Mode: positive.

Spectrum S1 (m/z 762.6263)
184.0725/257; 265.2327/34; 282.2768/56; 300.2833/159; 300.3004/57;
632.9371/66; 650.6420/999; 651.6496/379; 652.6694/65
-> No confident match or formula. It comes off at 5.0 min. Energy setting: 20.

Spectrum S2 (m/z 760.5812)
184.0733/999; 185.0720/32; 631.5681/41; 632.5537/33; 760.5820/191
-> Main product ions: 631.5681 C41H75O4+, 184.0733 C5H15NO4P+. PC 34:1, C42H82NO8P, [M+H]+; phosphatidylcholine by its class-specific fragments. It comes off at 4.8 min. Energy setting: 20.

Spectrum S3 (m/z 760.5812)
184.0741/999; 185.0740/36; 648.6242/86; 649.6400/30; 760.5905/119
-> PC 34:1, C42H82NO8P, [M+H]+; phosphatidylcholine by its class-specific fragments. It comes off at 4.8 min. Energy setting: 20.

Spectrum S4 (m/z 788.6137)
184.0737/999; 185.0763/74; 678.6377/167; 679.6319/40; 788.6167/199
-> Fragment formulas: 678.6377 C43H84NO4+, 184.0737 C5H15NO4P+. Level 3: PC 36:1 | C44H86NO8P | [M+H]+. It comes off at 5.0 min. Energy setting: 20.

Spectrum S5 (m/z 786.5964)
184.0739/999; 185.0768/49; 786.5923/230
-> Level 3: PC 36:2 | C44H84NO8P | [M+H]+. It comes off at 4.8 min. Energy setting: 20.

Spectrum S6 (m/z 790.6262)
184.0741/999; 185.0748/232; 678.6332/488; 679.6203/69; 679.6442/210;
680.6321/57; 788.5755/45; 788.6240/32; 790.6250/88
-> Assigned ions: 679.6203 C43H83O5+, 184.0741 C5H15NO4P+. Lipid: PC 36:0 (C44H88NO8P, [M+H]+). It comes off at 5.0 min. Energy setting: 20.

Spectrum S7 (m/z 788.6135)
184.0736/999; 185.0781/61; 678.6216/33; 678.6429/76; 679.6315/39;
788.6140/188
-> Fragment formulas: 678.6429 C43H84NO4+, 184.0736 C5H15NO4P+. phosphatidylcholine; PC 36:1; C44H86NO8P; [M+H]+. It comes off at 5.0 min. Energy setting: 20.

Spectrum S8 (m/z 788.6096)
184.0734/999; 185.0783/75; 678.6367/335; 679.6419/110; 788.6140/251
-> Main product ions: 678.6367 C43H84NO4+, 184.0734 C5H15NO4P+. phosphatidylcholine; PC 36:1; C44H86NO8P; [M+H]+. It comes off at 5.0 min. Energy setting: 20.

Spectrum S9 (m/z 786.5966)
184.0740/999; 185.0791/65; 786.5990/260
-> Ion formula C44H85NO8P+; adduct and structure open. Class: Glycerophospholipids. It comes off at 4.9 min. Energy setting: 20.

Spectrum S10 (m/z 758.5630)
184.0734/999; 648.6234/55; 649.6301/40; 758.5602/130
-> [M+H]+ of PC 34:2, C42H80NO8P (rule-based lipid annotation). It comes off at 5.0 min. Energy setting: 20.

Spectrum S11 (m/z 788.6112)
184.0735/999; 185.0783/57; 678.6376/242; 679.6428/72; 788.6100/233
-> Fragment formulas: 678.6376 C43H84NO4+, 184.0735 C5H15NO4P+. Fragments are those of a phosphatidylcholine. Mass fits PC 36:1, C44H86NO8P, as [M+H]+. It comes off at 4.9 min. Energy setting: 20.

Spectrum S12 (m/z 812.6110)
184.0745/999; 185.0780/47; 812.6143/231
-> [M+H]+ of PC 38:3, C46H86NO8P (rule-based lipid annotation). It comes off at 4.9 min. Energy setting: 20.

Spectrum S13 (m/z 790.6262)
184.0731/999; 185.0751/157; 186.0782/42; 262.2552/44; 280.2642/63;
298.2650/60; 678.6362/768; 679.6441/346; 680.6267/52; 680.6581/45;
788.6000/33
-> Main product ions: 680.6581 C43H86NO4+, 678.6362 C43H84NO4+, 280.2642 C18H34NO+, 184.0731 C5H15NO4P+. Level 3: PC 36:0 | C44H88NO8P | [M+H]+. It comes off at 5.0 min. Energy setting: 20.

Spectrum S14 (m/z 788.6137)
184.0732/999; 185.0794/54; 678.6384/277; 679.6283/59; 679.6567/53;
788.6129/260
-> Level 3: PC 36:1 | C44H86NO8P | [M+H]+. It comes off at 5.0 min. Energy setting: 20.

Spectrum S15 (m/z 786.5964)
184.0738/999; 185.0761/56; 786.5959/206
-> Ion formula C44H85NO8P+; adduct and structure open. Class: Glycerophospholipids. It comes off at 4.8 min. Energy setting: 20.

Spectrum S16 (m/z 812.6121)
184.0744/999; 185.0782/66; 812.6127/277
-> C46H87NO8P+; most likely C46H86NO8P as [M+H]+. No structure assigned. It comes off at 4.9 min. Energy setting: 20.

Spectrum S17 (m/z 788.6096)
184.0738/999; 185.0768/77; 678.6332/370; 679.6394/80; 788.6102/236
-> Fragments are those of a phosphatidylcholine. Mass fits PC 36:1, C44H86NO8P, as [M+H]+. It comes off at 5.0 min. Energy setting: 20.

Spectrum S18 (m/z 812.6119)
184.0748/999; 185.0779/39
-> Lipid: PC 38:3 (C46H86NO8P, [M+H]+). Only the total of carbons and double bonds is known. It comes off at 4.9 min. Energy setting: 20.

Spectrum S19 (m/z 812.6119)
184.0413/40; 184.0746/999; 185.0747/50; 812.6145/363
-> Level 3: PC 38:3 | C46H86NO8P | [M+H]+. It comes off at 4.9 min. Energy setting: 20.

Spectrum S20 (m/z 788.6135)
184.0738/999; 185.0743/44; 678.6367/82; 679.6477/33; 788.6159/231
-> Main product ions: 678.6367 C43H84NO4+, 184.0738 C5H15NO4P+. Level 3: PC 36:1 | C44H86NO8P | [M+H]+. Only the total of carbons and double bonds is known. It comes off at 5.0 min. Energy setting: 20.

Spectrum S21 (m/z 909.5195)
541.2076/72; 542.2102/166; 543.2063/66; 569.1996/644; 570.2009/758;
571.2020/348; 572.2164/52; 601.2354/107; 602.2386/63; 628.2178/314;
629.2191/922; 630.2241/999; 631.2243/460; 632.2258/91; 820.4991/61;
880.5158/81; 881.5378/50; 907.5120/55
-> Unknown. It comes off at 4.8 min. Energy setting: 20.

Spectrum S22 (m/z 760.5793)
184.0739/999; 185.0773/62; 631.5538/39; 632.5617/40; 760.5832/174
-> [M+H]+ of PC 34:1, C42H82NO8P (rule-based lipid annotation). It comes off at 4.8 min. Energy setting: 20.

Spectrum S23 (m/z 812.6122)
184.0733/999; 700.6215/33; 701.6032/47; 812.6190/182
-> Assigned ions: 701.6032 C45H82O3P+, 184.0733 C5H15NO4P+. C46H87NO8P+; most likely C46H86NO8P as [M+H]+. No structure assigned. Class: Glycerophospholipids. It comes off at 5.0 min. Energy setting: 20.

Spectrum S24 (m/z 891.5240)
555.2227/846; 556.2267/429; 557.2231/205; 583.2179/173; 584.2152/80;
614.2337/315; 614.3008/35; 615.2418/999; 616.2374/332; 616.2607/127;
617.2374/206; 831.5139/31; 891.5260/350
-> No confident match or formula. It comes off at 4.9 min. Energy setting: 20.

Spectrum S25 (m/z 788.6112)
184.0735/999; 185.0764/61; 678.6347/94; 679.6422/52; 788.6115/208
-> phosphatidylcholine; PC 36:1; C44H86NO8P; [M+H]+. Sum composition; the individual chains are not resolved. It comes off at 4.9 min. Energy setting: 20.

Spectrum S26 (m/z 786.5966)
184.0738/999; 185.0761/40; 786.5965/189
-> Ion formula C44H85NO8P+; adduct and structure open. Class: Glycerophospholipids. It comes off at 4.9 min. Energy setting: 20.

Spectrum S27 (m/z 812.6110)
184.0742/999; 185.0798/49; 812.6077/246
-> Fragments are those of a phosphatidylcholine. Mass fits PC 38:3, C46H86NO8P, as [M+H]+. It comes off at 4.9 min. Energy setting: 20.

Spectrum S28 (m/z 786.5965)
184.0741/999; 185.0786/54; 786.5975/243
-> Ion formula C44H85NO8P+; adduct and structure open. Class: Glycerophospholipids. It comes off at 4.8 min. Energy setting: 20.

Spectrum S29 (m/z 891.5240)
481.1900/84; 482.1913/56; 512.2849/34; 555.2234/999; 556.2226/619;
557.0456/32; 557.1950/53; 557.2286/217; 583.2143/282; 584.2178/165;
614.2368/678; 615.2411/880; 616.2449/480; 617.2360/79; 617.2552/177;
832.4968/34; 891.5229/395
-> No confident match or formula. It comes off at 4.9 min. Energy setting: 20.

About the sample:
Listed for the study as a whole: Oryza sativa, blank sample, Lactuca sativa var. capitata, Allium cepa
MS platform: Waters Xevo G2 Q-Tof
This injection: growth med: soil (promix and vermiculite); organism: Corchorus olitorius; tissue: leaf, stem
Title: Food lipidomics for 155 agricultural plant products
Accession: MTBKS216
